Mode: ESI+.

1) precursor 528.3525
SMALL (<10%): [93.0704 [C7H9+], 100.1124 [C6H14N+], 121.0651 [C8H9O+], 131.0854 [C10H11+], 133.1019, 144.1019 [C7H14NO2+], 147.1168 [C11H15+]]
MEDIUM (10-50%): [85.0290 [C4H5O2+], 141.0545 [C7H9O3+], 236.1491 [C10H22NO5+], 297.1328 [C15H21O6+], 492.3326 [C28H46NO6+], 528.3530 [C28H50NO8+ precursor]]
LARGE (>50%): [510.3427 [C28H48NO7+]]
Interpretation: C28H50NO8+; most likely C28H49NO8 as [M+H]+. No structure assigned. Retention time: 7.8 min.

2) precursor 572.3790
SMALL (<10%): [100.1125 [C6H14N+], 144.1018 [C7H14NO2+], 263.2005 [C17H27O2+], 572.3800 [C30H54NO9+ precursor]]
MEDIUM (10-50%): [236.1496 [C10H22NO5+], 319.2274 [C20H31O3+], 337.2370 [C20H33O4+], 418.2805 [C21H40NO7+], 433.2947, 536.3570]
LARGE (>50%): [451.3051 [C26H43O6+], 495.2953 [C27H43O8+], 514.3376 [C27H48NO8+], 554.3691 [C30H52NO8+]]
Interpretation: Ion C30H54NO9+; neutral C30H53NO9, RDBE 5; structure open. Retention time: 7.9 min.

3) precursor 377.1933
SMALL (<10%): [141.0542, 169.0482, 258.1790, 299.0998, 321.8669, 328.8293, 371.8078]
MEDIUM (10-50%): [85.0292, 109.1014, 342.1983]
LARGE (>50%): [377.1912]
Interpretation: No annotation. Retention time: 7.9 min.

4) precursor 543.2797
MEDIUM (10-50%): [79.0550 [C6H7+], 81.0704 [C6H9+], 91.0547 [C7H7+], 107.0497 [C7H7O+], 107.0860 [C8H11+], 119.0856 [C9H11+], 289.1798 [C18H25O3+], 345.2059 [C21H29O4+], 363.2166 [C21H31O5+]]
LARGE (>50%): [105.0702 [C8H9+], 133.0649 [C9H9O+], 133.1014, 147.1168 [C11H15+], 175.1116 [C12H15O+]]
Interpretation: Composition C27H43O11+; not identified further. Retention time: 7.9 min.

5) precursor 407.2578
MEDIUM (10-50%): [93.0704 [C7H9+], 95.0496 [C6H7O+], 105.0703 [C8H9+], 119.0857 [C9H11+], 143.0855 [C11H11+], 145.1012 [C11H13+], 151.0754 [C9H11O2+], 157.1012 [C12H13+], 159.1168 [C12H15+], 165.0910 [C10H13O2+], 171.1168 [C13H15+], 199.1117 [C14H15O+], 203.1431 [C14H19O+]]
LARGE (>50%): [407.2583 [C27H35O3+ precursor]]
Interpretation: Tentative composition C27H35O3+. Retention time: 8.0 min.

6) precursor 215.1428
SMALL (<10%): [95.0496 [C6H7O+], 131.0856 [C10H11+], 187.1480 [C14H19+]]
MEDIUM (10-50%): [84.9602, 119.0857 [C9H11+], 145.1012 [C11H13+], 157.1011 [C12H13+], 159.0805 [C11H11O+], 173.0961 [C12H13O+], 173.1323 [C13H17+], 176.9379, 182.1089 [C14H14+•], 197.1324 [C15H17+]]
LARGE (>50%): [215.1430 [C15H19O+ precursor]]
Interpretation: Composition C15H19O+; not identified further. Likely class: Prenol lipids. Retention time: 8.1 min.

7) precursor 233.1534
SMALL (<10%): [84.9600, 91.0546 [C7H7+], 105.0701 [C8H9+], 119.0855 [C9H11+], 131.0859 [C10H11+], 145.1013 [C11H13+], 177.0905 [C11H13O2+], 215.1418]
MEDIUM (10-50%): [79.0549 [C6H7+], 107.0493 [C7H7O+], 149.0961 [C10H13O+], 173.1328 [C13H17+], 191.1430 [C13H19O+]]
LARGE (>50%): [233.1533 [C15H21O2+ precursor]]
Interpretation: Composition C15H21O2+; not identified further. Retention time: 8.1 min.

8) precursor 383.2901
SMALL (<10%): [81.0703, 107.0858, 133.0974, 141.0662, 158.0819, 291.1946, 347.2708 [C21H35N2O2+], 383.2894 [C21H39N2O4+ precursor]]
MEDIUM (10-50%): [116.0711 [C5H10NO2+], 365.2819]
LARGE (>50%): [115.0869 [C5H11N2O+]]
Interpretation: C21H39N2O4+; most likely C21H38N2O4 as [M+H]+. No structure assigned. Retention time: 8.1 min.

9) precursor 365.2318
SMALL (<10%): [237.1638 [C18H21+]]
MEDIUM (10-50%): [91.0548 [C7H7+], 93.0704 [C7H9+], 105.0702 [C8H9+], 119.0858 [C9H11+], 131.0857 [C10H11+], 145.1011 [C11H13+], 159.1166 [C12H15+], 171.1168 [C13H15+], 227.1794 [C17H23+], 255.1743 [C18H23O+], 273.1847 [C18H25O2+], 347.2219 [C21H31O4+]]
LARGE (>50%): [147.1168 [C11H15+]]
Interpretation: Composition C21H33O5+; not identified further. Retention time: 8.2 min.

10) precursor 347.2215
MEDIUM (10-50%): [91.0547 [C7H7+], 93.0704 [C7H9+], 119.0858 [C9H11+], 129.0700 [C10H9+], 131.0856 [C10H11+], 145.1012 [C11H13+], 185.1328 [C14H17+], 195.1166, 237.1638 [C18H21+]]
LARGE (>50%): [105.0702 [C8H9+], 147.1168 [C11H15+], 171.1169 [C13H15+], 255.1742 [C18H23O+], 347.2223 [C21H31O4+ precursor]]
Interpretation: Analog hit: FA 20:5;O | [M+H-H2O]+ | delta +46.0055 | +CH2O2. That gives C21H31O4+. The link is tentative. Co-elutes with scan 9, which gives this ion as a fragment: possibly formed in the source. Retention time: 8.2 min.

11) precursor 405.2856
SMALL (<10%): [80.9486, 193.0977 [C10H13N2O2+], 207.1128 [C11H15N2O2+], 264.1600 [C15H22NO3+], 286.2174 [C19H28NO+], 328.2391 [C20H30N3O+], 331.2385 [C20H31N2O2+], 373.2612 [C21H33N4O2+], 387.2146, 388.2576]
MEDIUM (10-50%): [208.0969 [C11H14NO3+], 250.1185 [C12H16N3O3+], 346.2374 [C21H32NO3+]]
LARGE (>50%): [405.2866 [C22H37N4O3+ precursor]]
Interpretation: C22H37N4O3+; most likely C22H36N4O3 as [M+H]+. No structure assigned. Retention time: 8.3 min.
Possible structures for C22H33N3O3 [M+NH4]+ (probability): 0.14 CC(=O)OC1CCC2(C)C(=CCC3C2CCC2(C)C(=NNC(N)=O)CCC32)C1; 0.86 none of these

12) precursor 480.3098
SMALL (<10%): [223.0741, 319.2742, 463.2834 [C22H43N2O6S+]]
MEDIUM (10-50%): [337.2847 [C20H37N2O2+], 355.2955 [C20H39N2O3+], 480.3101 [C22H46N3O6S+ precursor]]
LARGE (>50%): [115.0868 [C5H11N2O+]]
Interpretation: C22H46N3O6S+; most likely C22H45N3O6S as [M+H]+. No structure assigned. Likely class: Carboxylic acids and derivatives. Retention time: 8.4 min.
Possible structures for C22H45N3O6S [M+H]+ (probability): 0.13 CCCCCCCCCCCCC(O)CC(=O)NC(CCCN)C(=O)NCCS(=O)(=O)O (in silico); 0.87 none of these

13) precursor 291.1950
MEDIUM (10-50%): [79.0548 [C6H7+], 81.0705 [C6H9+], 93.0704 [C7H9+], 105.0702 [C8H9+], 121.1013, 123.0806 [C8H11O+], 131.0856 [C10H11+], 145.1011 [C11H13+], 149.0961 [C10H13O+], 151.0753 [C9H11O2+], 207.1379 [C13H19O2+], 291.1951 [C18H27O3+ precursor]]
LARGE (>50%): [107.0858 [C8H11+], 273.1847 [C18H25O2+]]
Interpretation: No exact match. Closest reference: FA 18:4+1O, CCC=CCC1C(=O)C=CC1CCCCCCCC(=O)O ([M+H-H2O]+ 275.2006), shifted by +15.9949 (+O). Ion formula C18H27O3+. The formula is firmer than the structure. Retention time: 8.4 min.

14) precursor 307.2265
SMALL (<10%): [109.1015 [C8H13+], 163.1119 [C11H15O+]]
MEDIUM (10-50%): [81.0705 [C6H9+], 93.0704 [C7H9+], 95.0860 [C7H11+], 105.0701 [C8H9+], 107.0858 [C8H11+], 109.0651 [C7H9O+], 119.0855 [C9H11+], 165.1273, 261.2215 [C18H29O+], 289.1804, 307.2268 [C19H31O3+ precursor]]
LARGE (>50%): [289.2165 [C19H29O2+]]
Interpretation: Level 3: related to the [M+H]+ ion of 8-[3-oxo-2-[(E)-pent-2-enyl]cyclopenten-1-yl]octanoic acid, CCC=CCC1=C(CCCCCCCC(=O)O)CCC1=O, with +CH2 (+14.0157 Da). So [M+H]+ of C19H30O3. The formula is firmer than the structure. Retention time: 8.6 min.

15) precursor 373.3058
SMALL (<10%): [116.0709 [C5H10NO2+], 319.2727, 337.2850 [C20H37N2O2+], 355.1577, 373.3037 [C20H41N2O4+ precursor]]
MEDIUM (10-50%): [355.2956 [C20H39N2O3+]]
LARGE (>50%): [115.0869 [C5H11N2O+]]
Interpretation: Level 3: related to the [M+H]+ ion of (3-hydroxypentadecanoyl)lysine, CCCCCCCCCCCCC(O)CC(=O)NC(CCCCN)C(=O)O, with -CH2 (-14.0157 Da). Likely C20H40N2O4, observed as [M+H]+. Treat the relationship as a lead only. Retention time: 8.6 min.

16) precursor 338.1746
SMALL (<10%): [128.0621]
MEDIUM (10-50%): [129.0700 [C10H9+], 338.1748 [C21H24NO3+ precursor]]
LARGE (>50%): [157.0648 [C11H9O+]]
Interpretation: Composition C21H24NO3+; not identified further. Retention time: 8.6 min.

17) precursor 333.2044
SMALL (<10%): [91.0548 [C7H7+], 107.0857 [C8H11+], 109.1017 [C8H13+], 117.0703 [C9H9+], 131.0856 [C10H11+], 145.1012 [C11H13+], 149.0962 [C10H13O+], 315.1958 [C20H27O3+]]
MEDIUM (10-50%): [79.0548 [C6H7+], 81.0705 [C6H9+], 93.0705 [C7H9+], 105.0704 [C8H9+], 135.0808 [C9H11O+]]
LARGE (>50%): [333.2036 [C20H29O4+ precursor]]
Interpretation: Tentative: 5-[2-(furan-3-yl)ethyl]-8a-(hydroxymethyl)-5,6-dimethyl-3,4,4a,6,7,8-hexahydronaphthalene-1-carboxylic acid (C20H28O4, [M+H]+), CC1CCC2(CO)C(C(=O)O)=CCCC2C1(C)CCc1ccoc1, or a close isomer. Alternative with the same formula: 5-[2-(furan-3-yl)ethyl]-8-hydroxy-5,6,8a-trimethyl-3,4,4a,6,7,8-hexahydronaphthalene-1-carboxylic acid (CC1CC(O)C2(C)C(C(=O)O)=CCCC2C1(C)CCc1ccoc1). Compound class: Lipids and lipid-like molecules / Prenol lipids. Retention time: 8.6 min.

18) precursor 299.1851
MEDIUM (10-50%): [95.0860 [C7H11+], 107.0859 [C8H11+], 129.0699 [C10H9+], 143.0854 [C11H11+], 145.1010 [C11H13+], 157.1011 [C12H13+], 171.1169 [C13H15+], 185.1325 [C14H17+], 203.1430 [C14H19O+], 213.1274 [C15H17O+], 281.1897]
LARGE (>50%): [137.0597 [C8H9O2+], 249.1485 [C15H21O3+], 267.1589 [C15H23O4+]]
Interpretation: C16H27O5+; most likely C16H26O5 as [M+H]+. No structure assigned. Retention time: 8.8 min.
Possible structures for C16H26O5 [M+H]+ (probability): 0.13 9-(2-methoxy-3,4-dimethyl-5-oxofuran-2-yl)nonanoic acid, COC1(CCCCCCCCC(=O)O)OC(=O)C(C)=C1C (in silico); 0.87 none of these

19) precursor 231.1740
SMALL (<10%): [117.0703 [C9H9+], 121.1012, 157.1010 [C12H13+]]
MEDIUM (10-50%): [91.0546 [C7H7+], 105.0703 [C8H9+], 119.0856 [C9H11+], 131.0856 [C10H11+], 133.1013, 145.1010 [C11H13+], 147.1168 [C11H15+], 171.1167 [C13H15+], 187.1482 [C14H19+], 213.1637 [C16H21+]]
LARGE (>50%): [231.1742 [C16H23O+ precursor]]
Interpretation: Composition C16H23O+; not identified further. Retention time: 8.9 min.

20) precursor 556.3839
SMALL (<10%): [100.1124 [C6H14N+], 144.1019, 151.1117 [C10H15O+], 275.2367, 435.3101]
MEDIUM (10-50%): [236.1490 [C10H22NO5+], 303.2316 [C20H31O2+]]
LARGE (>50%): [538.3737 [C30H52NO7+]]
Interpretation: Tentative composition C30H54NO8+. Retention time: 8.9 min.

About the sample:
Source given for the study: environmental samples
MS platform: Q Exactive
Study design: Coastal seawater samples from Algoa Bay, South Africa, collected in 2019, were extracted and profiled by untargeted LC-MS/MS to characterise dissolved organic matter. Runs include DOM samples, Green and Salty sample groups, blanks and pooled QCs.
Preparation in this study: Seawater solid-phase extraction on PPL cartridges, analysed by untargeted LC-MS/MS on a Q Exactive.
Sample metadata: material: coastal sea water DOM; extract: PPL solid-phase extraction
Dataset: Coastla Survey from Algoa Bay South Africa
